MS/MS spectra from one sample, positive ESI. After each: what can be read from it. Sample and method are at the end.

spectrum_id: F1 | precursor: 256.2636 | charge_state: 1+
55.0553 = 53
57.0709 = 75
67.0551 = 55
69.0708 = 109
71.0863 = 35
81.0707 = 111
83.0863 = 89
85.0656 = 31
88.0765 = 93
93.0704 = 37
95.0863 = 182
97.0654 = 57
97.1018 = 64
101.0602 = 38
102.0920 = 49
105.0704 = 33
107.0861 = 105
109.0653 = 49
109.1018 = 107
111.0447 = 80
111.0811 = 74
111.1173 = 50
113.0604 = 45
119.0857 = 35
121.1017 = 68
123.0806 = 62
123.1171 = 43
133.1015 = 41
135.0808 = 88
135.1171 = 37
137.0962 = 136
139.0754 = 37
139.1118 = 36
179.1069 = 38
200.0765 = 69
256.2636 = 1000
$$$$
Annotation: Ion formula C16H34NO+; adduct and structure open. (p = 0.98). It comes off at 598 s.
Annotated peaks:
m/z 55.0553 C4H7+
m/z 57.0709 C4H9+
m/z 67.0551 C5H7+
m/z 69.0708 C5H9+
m/z 71.0863 C5H11+
m/z 81.0707 C6H9+
m/z 83.0863 C6H11+
m/z 85.0656 C5H9O+
m/z 93.0704 C7H9+
m/z 95.0863 C7H11+
m/z 97.0654 C6H9O+
m/z 97.1018 C7H13+
m/z 107.0861 C8H11+
m/z 109.1018 C8H13+
m/z 111.0811 C7H11O+
m/z 111.1173 C8H15+
m/z 139.1118 C9H15O+
m/z 256.2636 precursor

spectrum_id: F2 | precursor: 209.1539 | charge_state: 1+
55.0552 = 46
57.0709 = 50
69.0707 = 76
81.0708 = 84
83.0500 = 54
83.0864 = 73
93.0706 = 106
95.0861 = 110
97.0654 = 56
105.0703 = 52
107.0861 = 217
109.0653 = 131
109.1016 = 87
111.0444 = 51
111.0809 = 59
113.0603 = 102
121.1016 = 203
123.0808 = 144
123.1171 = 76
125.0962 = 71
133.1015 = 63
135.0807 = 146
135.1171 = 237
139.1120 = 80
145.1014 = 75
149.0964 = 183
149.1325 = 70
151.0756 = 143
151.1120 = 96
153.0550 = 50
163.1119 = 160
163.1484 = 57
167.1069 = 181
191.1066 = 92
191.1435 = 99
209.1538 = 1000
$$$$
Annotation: Ion formula C13H21O2+; adduct and structure open. (p = 1.00). It comes off at 597 s.
Annotated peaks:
m/z 55.0552 C4H7+
m/z 57.0709 C4H9+
m/z 69.0707 C5H9+
m/z 81.0708 C6H9+
m/z 83.0500 C5H7O+
m/z 83.0864 C6H11+
m/z 93.0706 C7H9+
m/z 95.0861 C7H11+
m/z 97.0654 C6H9O+
m/z 105.0703 C8H9+
m/z 107.0861 C8H11+
m/z 109.0653 C7H9O+
m/z 109.1016 C8H13+
m/z 111.0444 C6H7O2+
m/z 111.0809 C7H11O+
m/z 113.0603 C6H9O2+
m/z 133.1015 C10H13+
m/z 135.0807 C9H11O+
m/z 139.1120 C9H15O+
m/z 145.1014 C11H13+
m/z 149.0964 C10H13O+
m/z 149.1325 C11H17+
m/z 151.0756 C9H11O2+
m/z 151.1120 C10H15O+
m/z 163.1119 C11H15O+
m/z 163.1484 C12H19+
m/z 167.1069 C10H15O2+
m/z 191.1435 C13H19O+
m/z 209.1538 precursor

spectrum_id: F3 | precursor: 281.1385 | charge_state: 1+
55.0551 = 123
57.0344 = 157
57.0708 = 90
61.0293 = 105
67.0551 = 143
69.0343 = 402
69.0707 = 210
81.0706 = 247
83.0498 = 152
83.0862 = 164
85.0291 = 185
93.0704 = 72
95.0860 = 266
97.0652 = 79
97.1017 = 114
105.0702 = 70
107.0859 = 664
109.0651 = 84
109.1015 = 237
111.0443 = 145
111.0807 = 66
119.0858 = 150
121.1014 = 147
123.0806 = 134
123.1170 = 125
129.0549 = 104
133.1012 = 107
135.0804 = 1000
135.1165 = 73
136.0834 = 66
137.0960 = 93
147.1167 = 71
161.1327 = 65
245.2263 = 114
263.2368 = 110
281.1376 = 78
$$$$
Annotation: Ion formula C15H21O5+; adduct and structure open. (p = 0.92). It comes off at 595 s.
Annotated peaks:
m/z 55.0551 C4H7+
m/z 57.0344 C3H5O+
m/z 57.0708 C4H9+
m/z 61.0293 C2H5O2+
m/z 67.0551 C5H7+
m/z 69.0343 C4H5O+
m/z 69.0707 C5H9+
m/z 81.0706 C6H9+
m/z 83.0498 C5H7O+
m/z 83.0862 C6H11+
m/z 85.0291 C4H5O2+
m/z 93.0704 C7H9+
m/z 95.0860 C7H11+
m/z 97.0652 C6H9O+
m/z 97.1017 C7H13+
m/z 105.0702 C8H9+
m/z 107.0859 C8H11+
m/z 109.0651 C7H9O+
m/z 109.1015 C8H13+
m/z 111.0443 C6H7O2+
m/z 111.0807 C7H11O+
m/z 119.0858 C9H11+
m/z 129.0549 C6H9O3+
m/z 133.1012 C10H13+
m/z 135.0804 C9H11O+
m/z 147.1167 C11H15+
m/z 161.1327 C12H17+
m/z 281.1376 precursor

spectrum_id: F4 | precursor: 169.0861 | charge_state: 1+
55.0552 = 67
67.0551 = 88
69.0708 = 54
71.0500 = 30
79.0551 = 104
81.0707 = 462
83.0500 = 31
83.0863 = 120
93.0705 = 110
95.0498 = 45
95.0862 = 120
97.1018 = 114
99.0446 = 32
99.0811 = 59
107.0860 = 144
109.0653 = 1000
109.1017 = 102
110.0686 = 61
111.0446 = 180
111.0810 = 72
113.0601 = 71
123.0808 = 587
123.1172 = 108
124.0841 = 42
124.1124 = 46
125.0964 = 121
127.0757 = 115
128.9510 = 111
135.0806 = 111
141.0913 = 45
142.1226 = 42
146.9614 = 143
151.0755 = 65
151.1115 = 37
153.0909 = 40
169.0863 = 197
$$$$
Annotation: Ion formula C9H13O3+; adduct and structure open. (p = 1.00). It comes off at 598 s.
Annotated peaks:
m/z 55.0552 C4H7+
m/z 67.0551 C5H7+
m/z 69.0708 C5H9+
m/z 79.0551 C6H7+
m/z 81.0707 C6H9+
m/z 83.0863 C6H11+
m/z 93.0705 C7H9+
m/z 95.0498 C6H7O+
m/z 95.0862 C7H11+
m/z 97.1018 C7H13+
m/z 99.0811 C6H11O+
m/z 107.0860 C8H11+
m/z 109.0653 C7H9O+
m/z 111.0446 C6H7O2+
m/z 111.0810 C7H11O+
m/z 113.0601 C6H9O2+
m/z 127.0757 C7H11O2+
m/z 141.0913 C8H13O2+
m/z 151.0755 C9H11O2+
m/z 169.0863 precursor

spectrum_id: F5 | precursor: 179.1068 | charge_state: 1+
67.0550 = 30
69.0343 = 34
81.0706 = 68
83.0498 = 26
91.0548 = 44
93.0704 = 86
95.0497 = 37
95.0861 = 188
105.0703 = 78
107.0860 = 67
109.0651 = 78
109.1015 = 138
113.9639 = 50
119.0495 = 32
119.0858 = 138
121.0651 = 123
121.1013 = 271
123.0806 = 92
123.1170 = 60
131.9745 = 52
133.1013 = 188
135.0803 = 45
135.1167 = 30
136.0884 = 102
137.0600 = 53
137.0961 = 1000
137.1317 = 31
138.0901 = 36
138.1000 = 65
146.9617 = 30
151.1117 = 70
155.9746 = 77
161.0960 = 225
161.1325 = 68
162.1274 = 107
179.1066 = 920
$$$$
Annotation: Ion formula C11H15O2+; adduct and structure open. Class: Organooxygen compounds. (p = 1.00). It comes off at 594 s.
Annotated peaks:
m/z 81.0706 C6H9+
m/z 91.0548 C7H7+
m/z 93.0704 C7H9+
m/z 95.0861 C7H11+
m/z 105.0703 C8H9+
m/z 107.0860 C8H11+
m/z 109.0651 C7H9O+
m/z 109.1015 C8H13+
m/z 119.0858 C9H11+
m/z 121.0651 C8H9O+
m/z 133.1013 C10H13+
m/z 135.0803 C9H11O+
m/z 137.0600 C8H9O2+
m/z 151.1117 C10H15O+
m/z 161.0960 C11H13O+
m/z 179.1066 precursor

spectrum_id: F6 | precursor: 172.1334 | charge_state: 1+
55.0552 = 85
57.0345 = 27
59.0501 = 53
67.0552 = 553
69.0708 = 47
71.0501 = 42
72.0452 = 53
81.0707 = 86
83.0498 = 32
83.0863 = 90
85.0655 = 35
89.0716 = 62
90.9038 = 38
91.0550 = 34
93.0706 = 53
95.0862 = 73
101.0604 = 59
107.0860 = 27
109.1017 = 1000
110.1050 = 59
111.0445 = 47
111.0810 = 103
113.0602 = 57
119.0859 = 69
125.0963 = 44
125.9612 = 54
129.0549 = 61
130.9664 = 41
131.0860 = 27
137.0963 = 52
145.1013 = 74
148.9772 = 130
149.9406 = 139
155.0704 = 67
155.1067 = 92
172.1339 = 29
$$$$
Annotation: Ion formula C9H18NO2+; adduct and structure open. (p = 1.00). It comes off at 597 s.
Annotated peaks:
m/z 55.0552 C4H7+
m/z 59.0501 C3H7O+
m/z 67.0552 C5H7+
m/z 69.0708 C5H9+
m/z 71.0501 C4H7O+
m/z 81.0707 C6H9+
m/z 83.0863 C6H11+
m/z 93.0706 C7H9+
m/z 95.0862 C7H11+
m/z 101.0604 C5H9O2+
m/z 109.1017 C8H13+
m/z 111.0810 C7H11O+
m/z 113.0602 C6H9O2+
m/z 119.0859 C9H11+
m/z 155.1067 C9H15O2+
m/z 172.1339 precursor

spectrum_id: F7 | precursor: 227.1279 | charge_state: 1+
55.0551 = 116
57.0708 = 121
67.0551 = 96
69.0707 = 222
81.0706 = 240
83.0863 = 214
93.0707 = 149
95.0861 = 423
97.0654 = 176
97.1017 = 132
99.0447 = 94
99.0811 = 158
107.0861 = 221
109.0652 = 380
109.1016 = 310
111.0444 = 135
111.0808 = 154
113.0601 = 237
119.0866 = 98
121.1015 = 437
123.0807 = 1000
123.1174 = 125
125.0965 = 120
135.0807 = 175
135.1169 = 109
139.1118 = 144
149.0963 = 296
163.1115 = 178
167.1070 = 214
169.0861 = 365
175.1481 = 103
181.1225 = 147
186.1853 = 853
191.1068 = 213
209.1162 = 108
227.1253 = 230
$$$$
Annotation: Likely formula C12H18O4 ([M+H]+, ion C12H19O4+). (p = 0.91). It comes off at 592 s.
Annotated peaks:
m/z 55.0551 C4H7+
m/z 57.0708 C4H9+
m/z 67.0551 C5H7+
m/z 69.0707 C5H9+
m/z 81.0706 C6H9+
m/z 83.0863 C6H11+
m/z 93.0707 C7H9+
m/z 95.0861 C7H11+
m/z 97.0654 C6H9O+
m/z 97.1017 C7H13+
m/z 99.0447 C5H7O2+
m/z 99.0811 C6H11O+
m/z 107.0861 C8H11+
m/z 109.0652 C7H9O+
m/z 109.1016 C8H13+
m/z 111.0444 C6H7O2+
m/z 111.0808 C7H11O+
m/z 113.0601 C6H9O2+
m/z 119.0866 C9H11+
m/z 135.0807 C9H11O+
m/z 139.1118 C9H15O+
m/z 149.0963 C10H13O+
m/z 163.1115 C11H15O+
m/z 167.1070 C10H15O2+
m/z 169.0861 C9H13O3+
m/z 181.1225 C11H17O2+
m/z 191.1068 C12H15O2+

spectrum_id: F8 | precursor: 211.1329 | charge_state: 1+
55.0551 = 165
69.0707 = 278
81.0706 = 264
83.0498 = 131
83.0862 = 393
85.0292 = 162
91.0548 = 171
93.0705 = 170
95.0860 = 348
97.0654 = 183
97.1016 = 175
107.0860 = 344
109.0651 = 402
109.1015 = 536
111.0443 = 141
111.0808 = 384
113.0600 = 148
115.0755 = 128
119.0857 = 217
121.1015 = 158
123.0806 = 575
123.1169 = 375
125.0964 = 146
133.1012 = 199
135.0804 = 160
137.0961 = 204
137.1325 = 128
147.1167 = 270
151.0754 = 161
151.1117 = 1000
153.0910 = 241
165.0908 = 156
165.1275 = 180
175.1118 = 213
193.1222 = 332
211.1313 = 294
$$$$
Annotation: Ion formula C12H19O3+; adduct and structure open. (p = 1.00). It comes off at 594 s.
Annotated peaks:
m/z 55.0551 C4H7+
m/z 69.0707 C5H9+
m/z 81.0706 C6H9+
m/z 83.0498 C5H7O+
m/z 83.0862 C6H11+
m/z 85.0292 C4H5O2+
m/z 91.0548 C7H7+
m/z 93.0705 C7H9+
m/z 95.0860 C7H11+
m/z 97.0654 C6H9O+
m/z 97.1016 C7H13+
m/z 107.0860 C8H11+
m/z 109.0651 C7H9O+
m/z 109.1015 C8H13+
m/z 111.0443 C6H7O2+
m/z 111.0808 C7H11O+
m/z 113.0600 C6H9O2+
m/z 115.0755 C6H11O2+
m/z 119.0857 C9H11+
m/z 133.1012 C10H13+
m/z 135.0804 C9H11O+
m/z 137.1325 C10H17+
m/z 147.1167 C11H15+
m/z 151.0754 C9H11O2+
m/z 151.1117 C10H15O+
m/z 153.0910 C9H13O2+
m/z 165.0908 C10H13O2+
m/z 165.1275 C11H17O+
m/z 175.1118 C12H15O+
m/z 193.1222 C12H17O2+
m/z 211.1313 precursor

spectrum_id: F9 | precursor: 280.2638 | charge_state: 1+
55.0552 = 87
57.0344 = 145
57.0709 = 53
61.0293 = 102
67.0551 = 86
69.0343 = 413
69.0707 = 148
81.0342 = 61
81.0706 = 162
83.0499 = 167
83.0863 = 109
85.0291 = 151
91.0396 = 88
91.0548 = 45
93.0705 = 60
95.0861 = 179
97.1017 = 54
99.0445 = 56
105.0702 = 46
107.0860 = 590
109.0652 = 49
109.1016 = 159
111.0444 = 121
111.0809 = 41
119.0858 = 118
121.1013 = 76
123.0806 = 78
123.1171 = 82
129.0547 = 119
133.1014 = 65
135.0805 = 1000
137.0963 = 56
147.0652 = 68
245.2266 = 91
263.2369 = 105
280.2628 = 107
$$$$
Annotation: Ion formula C18H34NO+; adduct and structure open. (p = 0.92). It comes off at 601 s.
Annotated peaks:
m/z 55.0552 C4H7+
m/z 57.0344 C3H5O+
m/z 57.0709 C4H9+
m/z 67.0551 C5H7+
m/z 69.0343 C4H5O+
m/z 69.0707 C5H9+
m/z 81.0342 C5H5O+
m/z 81.0706 C6H9+
m/z 83.0499 C5H7O+
m/z 83.0863 C6H11+
m/z 91.0548 C7H7+
m/z 93.0705 C7H9+
m/z 95.0861 C7H11+
m/z 97.1017 C7H13+
m/z 105.0702 C8H9+
m/z 107.0860 C8H11+
m/z 109.0652 C7H9O+
m/z 109.1016 C8H13+
m/z 111.0809 C7H11O+
m/z 119.0858 C9H11+
m/z 133.1014 C10H13+
m/z 135.0805 C9H11O+
m/z 245.2266 C18H29+
m/z 263.2369 C18H31O+
m/z 280.2628 precursor

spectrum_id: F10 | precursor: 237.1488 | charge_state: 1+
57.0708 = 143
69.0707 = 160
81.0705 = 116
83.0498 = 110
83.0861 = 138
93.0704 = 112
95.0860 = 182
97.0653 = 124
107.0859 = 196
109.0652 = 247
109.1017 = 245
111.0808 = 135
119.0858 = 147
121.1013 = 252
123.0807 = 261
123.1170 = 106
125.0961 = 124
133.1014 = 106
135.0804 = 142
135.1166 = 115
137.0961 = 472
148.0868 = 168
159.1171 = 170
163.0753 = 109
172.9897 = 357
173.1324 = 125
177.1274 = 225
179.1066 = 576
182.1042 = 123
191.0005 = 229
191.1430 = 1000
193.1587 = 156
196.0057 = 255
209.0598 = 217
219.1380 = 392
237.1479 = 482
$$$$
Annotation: Likely formula C14H20O3 ([M+H]+, ion C14H21O3+). (p = 0.81). It comes off at 594 s.
Annotated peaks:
m/z 57.0708 C4H9+
m/z 69.0707 C5H9+
m/z 81.0705 C6H9+
m/z 83.0498 C5H7O+
m/z 83.0861 C6H11+
m/z 93.0704 C7H9+
m/z 95.0860 C7H11+
m/z 97.0653 C6H9O+
m/z 107.0859 C8H11+
m/z 109.0652 C7H9O+
m/z 109.1017 C8H13+
m/z 111.0808 C7H11O+
m/z 119.0858 C9H11+
m/z 133.1014 C10H13+
m/z 135.0804 C9H11O+
m/z 159.1171 C12H15+
m/z 163.0753 C10H11O2+
m/z 173.1324 C13H17+
m/z 177.1274 C12H17O+
m/z 179.1066 C11H15O2+
m/z 191.1430 C13H19O+
m/z 193.1587 C13H21O+
m/z 219.1380 C14H19O2+
m/z 237.1479 precursor

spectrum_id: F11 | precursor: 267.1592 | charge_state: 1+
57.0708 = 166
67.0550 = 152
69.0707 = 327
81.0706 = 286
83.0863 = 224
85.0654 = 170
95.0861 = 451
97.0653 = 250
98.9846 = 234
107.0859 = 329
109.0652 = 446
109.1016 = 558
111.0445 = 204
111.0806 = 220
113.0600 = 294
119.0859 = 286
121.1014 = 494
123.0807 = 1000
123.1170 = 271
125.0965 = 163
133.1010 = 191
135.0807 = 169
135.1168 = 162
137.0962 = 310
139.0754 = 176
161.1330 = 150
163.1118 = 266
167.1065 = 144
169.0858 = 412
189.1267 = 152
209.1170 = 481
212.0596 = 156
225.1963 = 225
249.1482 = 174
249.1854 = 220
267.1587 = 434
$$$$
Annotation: Ion formula C15H23O4+; adduct and structure open. (p = 0.99). It comes off at 595 s.
Annotated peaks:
m/z 57.0708 C4H9+
m/z 67.0550 C5H7+
m/z 69.0707 C5H9+
m/z 81.0706 C6H9+
m/z 83.0863 C6H11+
m/z 85.0654 C5H9O+
m/z 95.0861 C7H11+
m/z 97.0653 C6H9O+
m/z 107.0859 C8H11+
m/z 109.0652 C7H9O+
m/z 109.1016 C8H13+
m/z 111.0445 C6H7O2+
m/z 111.0806 C7H11O+
m/z 113.0600 C6H9O2+
m/z 119.0859 C9H11+
m/z 133.1010 C10H13+
m/z 135.0807 C9H11O+
m/z 139.0754 C8H11O2+
m/z 161.1330 C12H17+
m/z 163.1118 C11H15O+
m/z 167.1065 C10H15O2+
m/z 169.0858 C9H13O3+
m/z 189.1267 C13H17O+
m/z 209.1170 C12H17O3+
m/z 249.1482 C15H21O3+
m/z 267.1587 precursor

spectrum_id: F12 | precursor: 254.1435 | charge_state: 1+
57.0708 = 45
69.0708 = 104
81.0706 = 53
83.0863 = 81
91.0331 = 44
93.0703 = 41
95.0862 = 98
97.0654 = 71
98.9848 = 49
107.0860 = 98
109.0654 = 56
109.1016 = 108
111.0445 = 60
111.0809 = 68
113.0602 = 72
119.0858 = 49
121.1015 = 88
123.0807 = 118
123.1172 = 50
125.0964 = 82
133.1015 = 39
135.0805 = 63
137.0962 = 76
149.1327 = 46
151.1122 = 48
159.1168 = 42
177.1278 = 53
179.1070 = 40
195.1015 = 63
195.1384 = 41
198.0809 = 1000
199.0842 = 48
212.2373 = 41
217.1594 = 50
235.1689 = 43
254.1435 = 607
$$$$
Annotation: C11H19N5S, seen as [M+H]+; assigned to Irgarol, CSc1nc(NC2CC2)nc(NC(C)(C)C)n1. Class: Triazines. (p = 1.00). It comes off at 597 s.
Annotated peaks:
m/z 57.0708 C4H9+ (*C(C)(C)C)
m/z 69.0708 C5H9+
m/z 81.0706 C6H9+
m/z 83.0863 C6H11+
m/z 91.0331 C2H7N2S+
m/z 93.0703 C7H9+
m/z 95.0862 C7H11+
m/z 107.0860 C8H11+
m/z 109.1016 C8H13+
m/z 198.0809 C7H12N5S+ (*Nc1nc(NC2CC2)nc(SC)n1)
m/z 254.1435 precursor
Chance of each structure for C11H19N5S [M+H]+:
Irgarol, CSc1nc(NC2CC2)nc(NC(C)(C)C)n1 (1.00)
other (0.00)

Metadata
Method: laboratory 12
Run type: blank
Title: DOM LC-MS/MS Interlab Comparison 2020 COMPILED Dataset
